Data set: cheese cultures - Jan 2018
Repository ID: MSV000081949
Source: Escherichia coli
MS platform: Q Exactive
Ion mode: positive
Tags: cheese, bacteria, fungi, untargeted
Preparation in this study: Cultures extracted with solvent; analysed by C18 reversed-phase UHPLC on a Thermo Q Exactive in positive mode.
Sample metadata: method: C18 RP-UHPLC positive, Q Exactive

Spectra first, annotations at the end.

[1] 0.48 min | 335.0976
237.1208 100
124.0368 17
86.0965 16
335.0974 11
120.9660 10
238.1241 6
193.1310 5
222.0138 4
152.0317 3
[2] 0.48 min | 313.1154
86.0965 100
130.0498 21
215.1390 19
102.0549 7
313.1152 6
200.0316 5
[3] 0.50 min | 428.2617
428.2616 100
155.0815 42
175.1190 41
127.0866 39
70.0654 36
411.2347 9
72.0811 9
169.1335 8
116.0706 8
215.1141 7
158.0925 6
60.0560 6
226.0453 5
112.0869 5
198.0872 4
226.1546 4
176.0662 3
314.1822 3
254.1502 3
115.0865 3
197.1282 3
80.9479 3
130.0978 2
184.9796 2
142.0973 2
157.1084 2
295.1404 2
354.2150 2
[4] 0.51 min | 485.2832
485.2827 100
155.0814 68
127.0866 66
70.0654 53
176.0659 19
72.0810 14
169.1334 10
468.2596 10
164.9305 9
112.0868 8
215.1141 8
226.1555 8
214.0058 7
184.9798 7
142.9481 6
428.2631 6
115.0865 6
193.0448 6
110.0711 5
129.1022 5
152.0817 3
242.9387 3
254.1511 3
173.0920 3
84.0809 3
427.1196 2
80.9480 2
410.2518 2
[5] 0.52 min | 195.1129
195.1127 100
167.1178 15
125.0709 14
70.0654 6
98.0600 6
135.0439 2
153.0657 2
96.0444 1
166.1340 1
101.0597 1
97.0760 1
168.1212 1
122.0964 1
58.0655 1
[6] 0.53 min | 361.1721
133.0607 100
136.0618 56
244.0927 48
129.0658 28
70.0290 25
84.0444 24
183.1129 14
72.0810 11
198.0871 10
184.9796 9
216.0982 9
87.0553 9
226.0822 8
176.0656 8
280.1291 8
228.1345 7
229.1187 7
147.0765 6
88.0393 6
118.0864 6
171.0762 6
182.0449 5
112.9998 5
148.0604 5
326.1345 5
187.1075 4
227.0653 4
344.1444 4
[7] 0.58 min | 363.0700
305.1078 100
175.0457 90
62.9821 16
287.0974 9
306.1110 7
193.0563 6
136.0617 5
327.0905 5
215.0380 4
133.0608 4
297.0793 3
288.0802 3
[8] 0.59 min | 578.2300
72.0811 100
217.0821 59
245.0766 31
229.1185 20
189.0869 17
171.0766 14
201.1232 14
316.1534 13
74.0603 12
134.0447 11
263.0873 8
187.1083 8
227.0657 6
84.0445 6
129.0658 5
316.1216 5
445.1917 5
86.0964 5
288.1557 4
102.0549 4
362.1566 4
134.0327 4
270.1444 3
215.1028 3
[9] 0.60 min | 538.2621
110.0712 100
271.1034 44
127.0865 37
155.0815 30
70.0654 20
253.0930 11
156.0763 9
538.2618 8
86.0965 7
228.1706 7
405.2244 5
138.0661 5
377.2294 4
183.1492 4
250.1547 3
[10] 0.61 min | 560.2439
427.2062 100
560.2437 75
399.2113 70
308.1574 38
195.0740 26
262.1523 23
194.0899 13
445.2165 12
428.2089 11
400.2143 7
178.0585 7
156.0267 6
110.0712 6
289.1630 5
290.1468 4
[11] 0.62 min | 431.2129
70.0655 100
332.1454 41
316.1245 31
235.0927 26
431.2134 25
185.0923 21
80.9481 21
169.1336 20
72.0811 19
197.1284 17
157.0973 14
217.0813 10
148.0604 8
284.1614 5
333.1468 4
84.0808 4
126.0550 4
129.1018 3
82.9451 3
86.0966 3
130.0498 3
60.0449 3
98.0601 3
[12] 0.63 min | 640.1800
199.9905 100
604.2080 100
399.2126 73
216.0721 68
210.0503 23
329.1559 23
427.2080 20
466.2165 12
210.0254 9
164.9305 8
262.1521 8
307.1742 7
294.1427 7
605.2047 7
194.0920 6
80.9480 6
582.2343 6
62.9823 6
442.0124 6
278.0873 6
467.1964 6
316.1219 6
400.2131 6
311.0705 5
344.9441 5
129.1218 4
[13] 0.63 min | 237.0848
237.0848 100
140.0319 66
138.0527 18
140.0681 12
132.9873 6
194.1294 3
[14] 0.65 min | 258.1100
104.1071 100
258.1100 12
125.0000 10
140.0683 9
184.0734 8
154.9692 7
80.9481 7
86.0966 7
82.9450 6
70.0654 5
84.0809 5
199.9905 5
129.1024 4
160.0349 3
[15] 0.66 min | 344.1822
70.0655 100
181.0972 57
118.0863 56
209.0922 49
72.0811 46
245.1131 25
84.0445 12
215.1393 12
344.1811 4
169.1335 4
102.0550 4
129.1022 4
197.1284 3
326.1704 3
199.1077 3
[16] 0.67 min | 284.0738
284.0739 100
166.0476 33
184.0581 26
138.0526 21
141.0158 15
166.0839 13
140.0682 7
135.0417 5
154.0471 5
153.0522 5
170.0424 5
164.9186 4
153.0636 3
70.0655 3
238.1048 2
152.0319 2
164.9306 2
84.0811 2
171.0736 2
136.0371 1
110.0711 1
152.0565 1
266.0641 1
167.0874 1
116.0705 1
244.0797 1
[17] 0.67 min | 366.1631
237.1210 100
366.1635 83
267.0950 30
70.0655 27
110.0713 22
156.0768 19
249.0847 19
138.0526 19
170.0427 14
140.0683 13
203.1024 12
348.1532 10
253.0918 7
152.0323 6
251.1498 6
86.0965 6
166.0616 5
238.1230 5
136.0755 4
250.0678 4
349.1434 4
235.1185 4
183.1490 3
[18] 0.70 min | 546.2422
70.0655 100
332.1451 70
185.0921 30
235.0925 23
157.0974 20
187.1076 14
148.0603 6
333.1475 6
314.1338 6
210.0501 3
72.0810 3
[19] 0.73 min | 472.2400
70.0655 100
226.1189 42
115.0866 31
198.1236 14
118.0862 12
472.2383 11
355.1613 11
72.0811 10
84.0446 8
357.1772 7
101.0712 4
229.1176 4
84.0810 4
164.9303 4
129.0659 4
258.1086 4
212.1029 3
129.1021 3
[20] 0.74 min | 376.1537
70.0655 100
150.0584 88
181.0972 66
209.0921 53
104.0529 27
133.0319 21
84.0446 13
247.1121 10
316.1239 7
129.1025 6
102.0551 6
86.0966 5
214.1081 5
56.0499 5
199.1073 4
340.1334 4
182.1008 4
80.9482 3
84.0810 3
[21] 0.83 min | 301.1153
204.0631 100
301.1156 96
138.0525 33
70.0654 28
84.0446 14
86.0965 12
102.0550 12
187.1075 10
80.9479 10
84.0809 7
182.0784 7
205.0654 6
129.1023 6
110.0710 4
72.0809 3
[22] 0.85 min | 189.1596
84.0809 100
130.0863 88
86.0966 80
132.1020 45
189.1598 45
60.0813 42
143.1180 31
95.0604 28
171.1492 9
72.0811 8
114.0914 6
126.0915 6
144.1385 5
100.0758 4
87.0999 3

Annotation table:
1 (335.0976): Likely formula C10H21N2O7P ([M+Na]+, ion C10H21N2NaO7P+).
Candidates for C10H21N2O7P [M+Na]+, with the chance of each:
- CCC(C)C(N)C(=O)NC(C(=O)O)C(C)OP(=O)(O)O (in silico) 0.12
- CC(C)CC(N)C(=O)NC(C(=O)O)C(C)OP(=O)(O)O (in silico) 0.07
- not listed 0.81
Peaks:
- 86.0965: C5H12N+
- 124.0368: C4H7NNaO2+
- 193.1310: C9H18N2NaO+
- 222.0138: C4H10NNaO6P+
- 237.1208: C10H18N2NaO3+ (loss of H3PO4)
- 335.0974: precursor
2 (313.1154): Likely formula C10H21N2O7P ([M+H]+, ion C10H22N2O7P+). Class: Carboxylic acids and derivatives. Another ion of the same compound would help confirm this. Confidence 0.93.
Peaks:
- 86.0965: C5H12N+
- 102.0549: C4H8NO2+
- 130.0498: C5H8NO3+
- 200.0316: C4H11NO6P+
- 215.1390: C10H19N2O3+ (loss of H3PO4)
- 313.1152: precursor
3 (428.2617): Likely formula C18H33N7O5 ([M+H]+, ion C18H34N7O5+). Confidence 0.99.
Peaks:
- 70.0654: C4H8N+
- 72.0811: C4H10N+
- 112.0869: C5H10N3+
- 115.0865: C5H11N2O+
- 116.0706: C5H10NO2+
- 127.0866: C6H11N2O+
- 130.0978: C5H12N3O+
- 142.0973: C6H12N3O+
- 155.0815: C7H11N2O2+
- 157.1084: C6H13N4O+
- 158.0925: C6H12N3O2+
- 169.1335: C9H17N2O+
- 175.1190: C6H15N4O2+
- 176.0662: C5H10N3O4+
- 197.1282: C10H17N2O2+
- 198.0872: C8H12N3O3+
- 215.1141: C8H15N4O3+
- 226.0453: C8H8N3O5+
- 226.1546: C11H20N3O2+
- 254.1502: C12H20N3O3+
- 295.1404: C13H19N4O4+
- 314.1822: C13H24N5O4+
- 411.2347: C18H31N6O5+ (loss of NH3)
- 428.2616: precursor
4 (485.2832): Likely formula C20H36N8O6 ([M+H]+, ion C20H37N8O6+). Confidence 0.98.
Candidates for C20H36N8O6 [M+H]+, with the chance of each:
- CC(C)C(NC(=O)C1CCCN1C(=O)CN)C(=O)NC(CCCNC(=N)N)C(=O)NCC(=O)O (in silico) 0.16
- not listed 0.84
Peaks:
- 70.0654: C4H8N+
- 72.0810: C4H10N+
- 110.0711: C5H8N3+
- 112.0868: C5H10N3+
- 115.0865: C5H11N2O+
- 127.0866: C6H11N2O+
- 129.1022: C6H13N2O+
- 152.0817: C7H10N3O+
- 155.0814: C7H11N2O2+
- 169.1334: C9H17N2O+
- 176.0659: C5H10N3O4+
- 193.0448: C5H9N2O6+
- 215.1141: C8H15N4O3+
- 226.1555: C11H20N3O2+
- 485.2827: precursor
5 (195.1129): Ion formula C10H15N2O2+; adduct and structure open. Confidence 1.00.
Peaks:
- 70.0654: C4H8N+
- 96.0444: C5H6NO+ (loss of C5H9NO)
- 98.0600: C5H8NO+ (loss of C5H7NO)
- 101.0597: C5H9O2+ (loss of C5H6N2)
- 125.0709: C6H9N2O+ (loss of C4H6O)
- 135.0439: C8H7O2+ (loss of C2H8N2)
- 153.0657: C7H9N2O2+ (loss of C3H6)
- 167.1178: C9H15N2O+ (loss of CO)
- 195.1127: precursor
6 (361.1721): Likely formula C14H24N4O7 ([M+H]+, ion C14H25N4O7+). Confidence 0.94.
Peaks:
- 70.0290: C3H4NO+
- 72.0810: C4H10N+
- 84.0444: C4H6NO+
- 87.0553: C3H7N2O+
- 88.0393: C3H6NO2+
- 118.0864: C5H12NO2+
- 129.0658: C5H9N2O2+
- 133.0607: C4H9N2O3+
- 147.0765: C5H11N2O3+
- 148.0604: C5H10NO4+
- 171.0762: C7H11N2O3+
- 182.0449: C8H8NO4+
- 183.1129: C9H15N2O2+
- 198.0871: C8H12N3O3+
- 216.0982: C8H14N3O4+
- 226.0822: C9H12N3O4+
- 228.1345: C10H18N3O3+
- 229.1187: C10H17N2O4+
- 244.0927: C9H14N3O5+
- 280.1291: C13H18N3O4+ (loss of CH7NO3)
- 326.1345: C14H20N3O6+ (loss of H2O + NH3)
7 (363.0700): Unassigned.
8 (578.2300): Likely formula C22H35N5O13 ([M+H]+, ion C22H36N5O13+). Class: Carboxylic acids and derivatives. Confidence 1.00.
Candidates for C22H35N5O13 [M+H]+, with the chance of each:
- CC(C)C(NC(=O)C(CC(=O)O)NC(=O)C(N)C(C)O)C(=O)NC(CCC(=O)O)C(=O)NC(CC(=O)O)C(=O)O (in silico) 0.13
- CC(C)C(NC(=O)C(CCC(=O)O)NC(=O)C(N)CO)C(=O)NC(CCC(=O)O)C(=O)NC(CC(=O)O)C(=O)O (in silico) 0.03
- not listed 0.84
Peaks:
- 72.0811: C4H10N+
- 74.0603: C3H8NO+
- 84.0445: C4H6NO+
- 86.0964: C5H12N+
- 129.0658: C5H9N2O2+
- 134.0447: C4H8NO4+
- 171.0766: C7H11N2O3+
- 187.1083: C8H15N2O3+
- 189.0869: C7H13N2O4+
- 201.1232: C9H17N2O3+
- 217.0821: C8H13N2O5+
- 227.0657: C9H11N2O5+
- 229.1185: C10H17N2O4+
- 245.0766: C9H13N2O6+
- 263.0873: C9H15N2O7+
- 288.1557: C12H22N3O5+
9 (538.2621): Likely formula C23H35N7O8 ([M+H]+, ion C23H36N7O8+).
Candidates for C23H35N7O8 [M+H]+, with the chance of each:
- CC(C)CC(NC(=O)C1CCCN1C(=O)CN)C(=O)NC(Cc1cnc[nH]1)C(=O)NC(CC(=O)O)C(=O)O (in silico) 0.17
- not listed 0.83
Peaks:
- 70.0654: C4H8N+
- 86.0965: C5H12N+
- 110.0712: C5H8N3+
- 127.0865: C6H11N2O+
- 138.0661: C6H8N3O+
- 155.0815: C7H11N2O2+
- 156.0763: C6H10N3O2+
- 183.1492: C10H19N2O+
- 228.1706: C11H22N3O2+
- 271.1034: C10H15N4O5+
- 538.2618: precursor
10 (560.2439): Likely formula C23H35N7O8 ([M+Na]+, ion C23H35N7NaO8+). Class: Polypeptides. Confidence 0.99.
Candidates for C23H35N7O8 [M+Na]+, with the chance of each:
- CC(C)CC(NC(=O)C1CCCN1C(=O)CN)C(=O)NC(Cc1cnc[nH]1)C(=O)NC(CC(=O)O)C(=O)O (in silico) 0.07
- CCC(C)C(NC(=O)C1CCCN1C(=O)CN)C(=O)NC(Cc1cnc[nH]1)C(=O)NC(CC(=O)O)C(=O)O (in silico) 0.03
- not listed 0.90
Peaks:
- 110.0712: C5H8N3+
- 178.0585: C6H9N3NaO2+
- 194.0899: C7H13N3NaO2+
- 195.0740: C7H12N2NaO3+
- 445.2165: C19H30N6NaO5+
- 560.2437: precursor
11 (431.2129): Likely formula C18H30N4O8 ([M+H]+, ion C18H31N4O8+). Confidence 0.97.
Candidates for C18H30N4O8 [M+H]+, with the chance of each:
- CC(C)C(N)C(=O)N1CCCC1C(=O)NC(CO)C(=O)NC(CCC(=O)O)C(=O)O (in silico) 0.20
- not listed 0.80
Peaks:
- 70.0655: C4H8N+
- 72.0811: C4H10N+
- 84.0808: C5H10N+
- 126.0550: C6H8NO2+
- 148.0604: C5H10NO4+
- 157.0973: C7H13N2O2+
- 169.1336: C9H17N2O+
- 185.0923: C8H13N2O3+
- 197.1284: C10H17N2O2+
- 217.0813: C8H13N2O5+
- 235.0927: C8H15N2O6+
- 284.1614: C13H22N3O4+
- 332.1454: C13H22N3O7+ (loss of C5H9NO)
- 431.2134: precursor
12 (640.1800): Unassigned.
13 (237.0848): Likely formula C9H14N2O4 ([M+Na]+, ion C9H14N2NaO4+). Class: Carboxylic acids and derivatives. Confidence 0.98.
Candidates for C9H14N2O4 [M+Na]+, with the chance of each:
- 1-(2-acetamidoacetyl)pyrrolidine-2-carboxylic acid, CC(=O)NCC(=O)N1CCCC1C(=O)O 0.10
- CC(NC=O)C(=O)N1CCCC1C(=O)O (in silico) 0.04
- not listed 0.86
Peaks:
- 138.0527: C5H9NNaO2+ (loss of C4H5NO2)
- 140.0319: C4H7NNaO3+ (loss of C5H7NO)
- 140.0681: C5H11NNaO2+ (loss of C4H3NO2)
- 237.0848: precursor
14 (258.1100): Formula C8H21NO6P, ion [M]+. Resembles Glycero-3-phosphocholine (C[N+](C)(C)CCOP(=O)(O)OCC(O)CO) but not peak for peak; possibly an isomer.
Peaks:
- 86.0966: C5H12N+
- 104.1071: C5H14NO+
- 125.0000: C2H6O4P+
- 184.0734: C5H15NO4P+ (loss of C3H6O2)
- 258.1100: precursor
15 (344.1822): Likely formula C15H25N3O6 ([M+H]+, ion C15H26N3O6+). Confidence 0.98.
Candidates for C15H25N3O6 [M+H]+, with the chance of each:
- Glu-Pro-Val, CC(C)C(NC(=O)C1CCCN1C(=O)C(N)CCC(=O)O)C(=O)O 0.25
- Glu-Val-Pro, CC(C)C(NC(=O)C(N)CCC(=O)O)C(=O)N1CCCC1C(=O)O 0.12
- not listed 0.63
Peaks:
- 70.0655: C4H8N+
- 72.0811: C4H10N+
- 84.0445: C4H6NO+
- 102.0550: C4H8NO2+
- 118.0863: C5H12NO2+
- 169.1335: C9H17N2O+
- 181.0972: C9H13N2O2+
- 209.0922: C10H13N2O3+
- 215.1393: C10H19N2O3+
- 245.1131: C10H17N2O5+ (loss of C5H9NO)
- 344.1811: precursor
16 (284.0738): Likely formula C10H15NO7 ([M+Na]+, ion C10H15NNaO7+). Class: Carboxylic acids and derivatives. Confidence 0.93.
Candidates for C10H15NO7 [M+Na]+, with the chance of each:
- 2-(3-carboxypropanoylamino)hexanedioic acid, O=C(O)CCCC(NC(=O)CCC(=O)O)C(=O)O 0.49
- CC(=O)NC(CCOC(=O)CCC(=O)O)C(=O)O (in silico) 0.04
- not listed 0.47
Peaks:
- 70.0655: C4H8N+
- 84.0811: C5H10N+
- 135.0417: C6H8NaO2+
- 136.0371: C5H7NNaO2+
- 138.0526: C5H9NNaO2+
- 140.0682: C5H11NNaO2+
- 141.0158: C4H6NaO4+
- 152.0319: C5H7NNaO3+
- 153.0522: C6H10NaO3+
- 154.0471: C5H9NNaO3+
- 166.0476: C6H9NNaO3+
- 166.0839: C7H13NNaO2+
- 170.0424: C5H9NNaO4+
- 184.0581: C6H11NNaO4+
- 284.0739: precursor
17 (366.1631): Likely formula C15H25N3O6 ([M+Na]+, ion C15H25N3NaO6+). Another ion of the same compound would help confirm this. Confidence 0.93.
Peaks:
- 70.0655: C4H8N+
- 86.0965: C5H12N+
- 110.0713: C5H8N3+
- 136.0755: C8H10NO+
- 138.0526: C5H9NNaO2+
- 140.0683: C5H11NNaO2+
- 152.0323: C5H7NNaO3+
- 156.0768: C6H10N3O2+
- 166.0616: C7H8N3O2+
- 170.0427: C5H9NNaO4+
- 203.1024: C8H15N2O4+
- 237.1210: C10H18N2NaO3+
- 249.0847: C10H14N2NaO4+
- 250.0678: C10H13NNaO5+
- 251.1498: C11H23O6+
- 267.0950: C10H16N2NaO5+ (loss of C5H9NO)
- 348.1532: C15H23N3NaO5+ (loss of H2O)
- 366.1635: precursor
18 (546.2422): Likely formula C22H35N5O11 ([M+H]+, ion C22H36N5O11+). Confidence 0.97.
Candidates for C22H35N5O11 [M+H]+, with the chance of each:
- CC(C)C(NC(=O)C(N)CC(=O)O)C(=O)N1CCCC1C(=O)NC(CO)C(=O)NC(CCC(=O)O)C(=O)O (in silico) 0.22
- not listed 0.78
Peaks:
- 70.0655: C4H8N+
- 148.0603: C5H10NO4+
- 157.0974: C7H13N2O2+
- 185.0921: C8H13N2O3+
- 187.1076: C8H15N2O3+
- 235.0925: C8H15N2O6+
- 314.1338: C13H20N3O6+
- 332.1451: C13H22N3O7+
19 (472.2400): Likely formula C20H33N5O8 ([M+H]+, ion C20H34N5O8+).
Candidates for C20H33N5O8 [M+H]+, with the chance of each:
- CC(C)C(NC(=O)C(CCC(=O)O)NC(=O)C(CCC(N)=O)NC(=O)C1CCCN1)C(=O)O (in silico) 0.12
- not listed 0.88
Peaks:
- 70.0655: C4H8N+
- 72.0811: C4H10N+
- 84.0446: C4H6NO+
- 101.0712: C4H9N2O+
- 115.0866: C5H11N2O+
- 118.0862: C5H12NO2+
- 198.1236: C9H16N3O2+
- 226.1189: C10H16N3O3+
- 229.1176: C10H17N2O4+
- 355.1613: C15H23N4O6+
- 357.1772: C15H25N4O6+
- 472.2383: precursor
20 (376.1537): Likely formula C15H25N3O6S ([M+H]+, ion C15H26N3O6S+). Confidence 0.93.
Candidates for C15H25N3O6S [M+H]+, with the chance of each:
- Glu-Pro-Met, CSCCC(NC(=O)C1CCCN1C(=O)C(N)CCC(=O)O)C(=O)O 0.11
- Glu-Met-Pro, CSCCC(NC(=O)C(N)CCC(=O)O)C(=O)N1CCCC1C(=O)O 0.10
- not listed 0.79
Peaks:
- 56.0499: C3H6N+
- 70.0655: C4H8N+
- 84.0446: C4H6NO+
- 86.0966: C5H12N+
- 102.0551: C4H8NO2+
- 104.0529: C4H10NS+
- 129.1025: C6H13N2O+
- 133.0319: C5H9O2S+
- 150.0584: C5H12NO2S+
- 181.0972: C9H13N2O2+
- 199.1073: C9H15N2O3+
- 209.0921: C10H13N2O3+
- 214.1081: C10H16NO4+
- 247.1121: C10H19N2O3S+
21 (301.1153): Likely formula C14H18N2O4 ([M+Na]+, ion C14H18N2NaO4+). Class: Carboxylic acids and derivatives. Confidence 0.97.
Candidates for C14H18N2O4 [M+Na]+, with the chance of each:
- prolyltyrosine, O=C(O)C(Cc1ccc(O)cc1)NC(=O)C1CCCN1 0.15
- not listed 0.85
Peaks:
- 70.0654: C4H8N+
- 84.0446: C4H6NO+
- 84.0809: C5H10N+
- 86.0965: C5H12N+
- 102.0550: C4H8NO2+
- 129.1023: C6H13N2O+
- 138.0525: C5H9NNaO2+
- 182.0784: C7H13NNaO3+
- 187.1075: C8H15N2O3+
- 204.0631: C9H11NNaO3+ (loss of C5H7NO)
- 301.1156: precursor
22 (189.1596): Ion formula C9H21N2O2+; adduct and structure open. Class: Carboxylic acids and derivatives. Confidence 1.00.
Peaks:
- 60.0813: C3H10N+
- 72.0811: C4H10N+
- 84.0809: C5H10N+
- 86.0966: C5H12N+
- 95.0604: C5H7N2+ (loss of C4H14O2)
- 114.0914: C6H12NO+ (loss of C3H9NO)
- 126.0915: C7H12NO+ (loss of C2H9NO)
- 130.0863: C6H12NO2+ (loss of C3H9N)
- 132.1020: C6H14NO2+ (loss of C3H7N)
- 143.1180: C7H15N2O+ (loss of C2H6O)
- 144.1385: C8H18NO+ (loss of CH3NO)
- 171.1492: C9H19N2O+ (loss of H2O)
- 189.1598: precursor
